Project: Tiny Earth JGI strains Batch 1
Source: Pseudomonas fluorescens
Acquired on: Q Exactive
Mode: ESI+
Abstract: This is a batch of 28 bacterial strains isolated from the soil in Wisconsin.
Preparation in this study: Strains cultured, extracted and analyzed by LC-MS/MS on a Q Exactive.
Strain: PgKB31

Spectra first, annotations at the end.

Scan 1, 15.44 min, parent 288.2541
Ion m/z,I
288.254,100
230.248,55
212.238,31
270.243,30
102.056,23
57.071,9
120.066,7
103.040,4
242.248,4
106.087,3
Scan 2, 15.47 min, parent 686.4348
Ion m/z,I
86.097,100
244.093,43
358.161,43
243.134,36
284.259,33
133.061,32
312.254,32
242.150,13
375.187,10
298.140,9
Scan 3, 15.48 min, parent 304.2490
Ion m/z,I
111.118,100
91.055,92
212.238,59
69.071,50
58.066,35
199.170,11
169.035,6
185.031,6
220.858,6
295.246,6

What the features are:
1 (288.2541): Ion C16H34NO3+, likely [M+H]+ of C16H33NO3; structure open.
Peaks: 57.071 = C4H9+ | 102.056 = C4H8NO2+ | 103.040 = C4H7O3+ | 106.087 = C4H12NO2+ | 120.066 = C4H10NO3+ | 212.238 = C14H30N+ (loss of C2H4O3) | 230.248 = C14H32NO+ (loss of C2H2O2) | 242.248 = C15H32NO+ (loss of CH2O2) | 270.243 = C16H32NO2+ (loss of H2O) | 288.254 = precursor
2 (686.4348): Unassigned.
3 (304.2490): The ion is C16H34NO4+. (p = 0.99).
Peaks: 69.071 = C5H9+ | 91.055 = C7H7+ | 111.118 = C8H15+ | 199.170 = C12H23O2+ | 212.238 = C14H30N+ (loss of C2H4O4)
